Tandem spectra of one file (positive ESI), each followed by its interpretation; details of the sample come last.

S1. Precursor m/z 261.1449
98.973 <66>
99.078 <57> "C6H11O+"
102.055 <60> "C4H8NO2+"
103.057 <66>
110.070 <57>
126.091 <201> "C7H12NO+"
130.087 <57> "C6H12NO2+"
130.984 <77>
132.047 <60>
132.102 <336> "C6H14NO2+"
133.110 <63>
133.890 <80>
134.106 <55>
147.013 <63>
158.056 <66>
159.092 <66> "C10H11N2+"
171.982 <63>
176.116 <57>
181.085 <57> "C10H13O3+"
197.128 <999> "C10H17N2O2+"
198.129 <132>
215.143 <60>
217.096 <57>
219.964 <57>
223.110 <63>
224.088 <57>
225.123 <57> "C11H17N2O3+"
243.134 <678> "C11H19N2O4+"
244.136 <233>
246.066 <52>
254.236 <55>
Which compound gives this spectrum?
C11H21N2O5+; most likely C11H20N2O5 as [M+H]+. No structure assigned. Observed at 49 s.
Possible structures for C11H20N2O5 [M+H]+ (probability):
Glu-Leu, CC(C)CC(NC(=O)C(N)CCC(=O)O)C(=O)O: 0.34
glutamylisoleucine, CCC(C)C(NC(=O)C(N)CCC(=O)O)C(=O)O: 0.05
none of these: 0.61

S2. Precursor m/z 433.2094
77.105 <83>
109.037 <75> "C5H5N2O+"
117.060 <71>
118.066 <259> "C8H8N+"
130.065 <98> "C9H8N+"
132.079 <199> "C9H10N+"
143.073 <75>
144.078 <169> "C10H10N+"
144.103 <86>
146.060 <563> "C9H8NO+"
147.065 <146>
186.084 <75>
188.070 <999> "C11H10NO2+"
189.072 <124>
205.096 <928> "C11H13N2O2+"
206.103 <195> "C8H16NO5+"
207.055 <71> "C13H7N2O+"
227.080 <98> "C13H11N2O2+"
228.084 <128> "C10H14NO5+"
229.155 <105>
231.166 <71>
240.102 <71> "C15H14NO2+"
250.103 <90> "C8H16N3O6+"
269.092 <86>
273.132 <90>
380.142 <86>
386.186 <75>
394.683 <94>
412.242 <71>
417.186 <86>
419.259 <71>
What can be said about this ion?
C21H29N4O6+; most likely C21H28N4O6 as [M+H]+. No structure assigned. Observed at 61 s.

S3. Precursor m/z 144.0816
113.958 <29>
115.056 <132>
116.058 <37>
117.060 <61>
118.065 <493> "C8H8N+"
119.066 <41>
130.977 <38>
140.050 <34>
142.064 <60>
144.081 <999> "C10H10N+ precursor"
Best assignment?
Ion formula C10H10N+; adduct and structure open. Observed at 66 s.

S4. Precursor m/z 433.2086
115.052 <124> "C9H7+"
117.060 <63>
118.066 <235>
127.050 <63> "C5H7N2O2+"
130.067 <115>
132.042 <57>
132.078 <181>
132.099 <66>
138.093 <69>
143.076 <154>
144.048 <57>
144.078 <151>
145.086 <66> "C7H13O3+"
146.060 <592> "C9H8NO+"
147.064 <94>
159.090 <157> "C10H11N2+"
169.098 <85> "C8H13N2O2+"
188.070 <999> "C11H10NO2+"
189.071 <250>
205.097 <936> "C11H13N2O2+"
206.100 <238>
227.082 <54>
229.155 <94>
231.169 <75> "C11H23N2O3+"
248.132 <63>
251.104 <63>
261.129 <66>
279.138 <57> "C19H19O2+"
286.188 <66>
334.110 <63>
411.149 <66>
417.303 <85>
430.244 <81>
431.177 <57>
431.247 <81>
Annotation?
C21H29N4O6+; most likely C21H28N4O6 as [M+H]+. No structure assigned. Observed at 67 s.

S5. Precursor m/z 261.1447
115.052 <110> "C9H7+"
117.056 <78>
125.023 <52> "C6H5O3+"
126.985 <52>
127.973 <55>
130.050 <230> "C5H8NO3+"
132.102 <999> "C6H14NO2+"
133.106 <203>
134.101 <55>
136.075 <50> "C8H10NO+"
143.997 <104>
144.079 <94> "C10H10N+"
152.109 <89>
155.013 <60>
159.091 <117> "C10H11N2+"
169.017 <76>
198.112 <263> "C10H16NO3+"
199.112 <60>
200.111 <104>
200.136 <60>
203.066 <55> "C7H11N2O5+"
203.086 <57>
204.079 <55>
212.112 <70>
215.140 <91> "C10H19N2O3+"
217.136 <70>
240.062 <52>
241.129 <57>
243.133 <125> "C11H19N2O4+"
244.117 <430> "C11H18NO5+"
245.092 <190>
245.120 <214>
246.097 <73>
246.141 <78>
254.974 <52>
261.143 <668> "C11H21N2O5+ precursor"
Annotation?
C11H21N2O5+; most likely C11H20N2O5 as [M+H]+. No structure assigned. Observed at 89 s.
Possible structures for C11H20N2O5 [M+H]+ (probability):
2-[[(4S)-4-amino-4-carboxybutanoyl]amino]hexanoic acid, CCCCC(NC(=O)CCC(N)C(=O)O)C(=O)O: 0.20
gamma-Glutamylleucine, CC(C)CC(NC(=O)CCC(N)C(=O)O)C(=O)O: 0.19
gamma-Glu-Ile, CCC(C)C(NC(=O)CCC(N)C(=O)O)C(=O)O: 0.13
none of these: 0.48

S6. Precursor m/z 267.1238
115.054 <77> "C9H7+"
116.062 <45>
128.061 <32>
141.070 <30>
145.064 <29>
155.060 <24>
159.080 <38>
161.058 <35>
187.075 <58> "C12H11O2+"
189.090 <41> "C12H13O2+"
204.078 <22>
219.102 <41> "C13H15O3+"
249.112 <999> "C14H17O4+"
250.115 <127>
251.119 <27>
265.141 <45>
Which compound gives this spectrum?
Ion formula C14H19O5+; adduct and structure open. May be an in-source fragment. Observed at 160 s.

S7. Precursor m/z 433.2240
107.049 <530> "C7H7O+"
116.041 <95>
117.068 <84> "C9H9+"
129.073 <101>
131.049 <570> "C9H7O+"
133.067 <118>
147.079 <98> "C10H11O+"
149.057 <104>
157.064 <118> "C11H9O+"
158.072 <84>
159.086 <79>
161.095 <93> "C11H13O+"
173.061 <123>
173.096 <81> "C12H13O+"
174.098 <123>
187.112 <272> "C13H15O+"
189.125 <101> "C13H17O+"
197.097 <70> "C14H13O+"
199.115 <73>
203.069 <90> "C12H11O3+"
225.101 <73>
227.125 <93> "C12H19O4+"
243.098 <98> "C15H15O3+"
245.144 <112>
285.142 <84>
307.169 <999> "C21H23O2+"
308.172 <396>
319.176 <93> "C15H27O7+"
349.179 <368> "C23H25O3+"
350.179 <76>
361.181 <351> "C24H25O3+"
379.194 <233>
392.234 <79>
395.703 <76>
424.888 <79>
433.223 <138> "C24H33O7+ precursor"
What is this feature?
C24H33O7+; most likely C24H32O7 as [M+H]+. No structure assigned. Observed at 213 s.

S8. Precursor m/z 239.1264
105.034 <457> "C7H5O+"
117.092 <39>
123.043 <63> "C7H7O2+"
125.092 <31>
163.075 <999> "C10H11O2+"
163.119 <20>
164.080 <140>
165.082 <25>
197.015 <22>
217.144 <35>
237.112 <21>
What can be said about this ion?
C13H19O4+; most likely C13H18O4 as [M+H]+. No structure assigned. Observed at 241 s.
Possible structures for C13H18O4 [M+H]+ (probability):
1-(2-hydroxypropoxy)propan-2-yl benzoate, CC(O)COCC(C)OC(=O)c1ccccc1: 0.30
3-(3-hydroxypropoxy)propyl benzoate, O=C(OCCCOCCCO)c1ccccc1: 0.12
2-(2-hydroxypropoxy)propyl benzoate, CC(O)COC(C)COC(=O)c1ccccc1: 0.06
1-(1-hydroxypropan-2-yloxy)propan-2-yl benzoate, CC(CO)OCC(C)OC(=O)c1ccccc1: 0.06
2-(1-hydroxypropan-2-yloxy)propyl benzoate, CC(CO)OC(C)COC(=O)c1ccccc1: 0.03
none of these: 0.43

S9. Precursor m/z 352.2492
91.054 <28>
94.077 <27>
95.085 <28>
105.071 <46>
106.058 <31>
106.078 <32>
107.088 <36>
109.027 <28>
109.098 <44>
127.106 <27>
137.133 <45> "C10H17+"
138.130 <32>
147.119 <39>
149.132 <45> "C11H17+"
150.141 <30>
155.104 <28>
156.065 <147> "C7H10NO3+"
156.092 <28>
166.923 <30>
194.124 <28>
195.100 <31>
196.098 <36>
198.112 <132> "C10H16NO3+"
203.180 <39>
205.117 <42>
229.195 <83> "C17H25+"
266.176 <55> "C15H24NO3+"
273.183 <51> "C18H25O2+"
276.203 <28>
278.172 <30>
317.209 <28>
334.238 <999> "C20H32NO3+"
335.239 <273>
336.243 <56>
350.198 <44>
352.247 <538> "C20H34NO4+ precursor"
Which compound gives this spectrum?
Ion formula C20H34NO4+; adduct and structure open. Observed at 280 s.

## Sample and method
Source: Homo sapiens
Instrument: maXis
Study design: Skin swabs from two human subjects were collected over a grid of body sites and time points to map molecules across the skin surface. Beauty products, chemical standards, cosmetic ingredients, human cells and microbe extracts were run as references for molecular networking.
This injection: material: skin swab
Project: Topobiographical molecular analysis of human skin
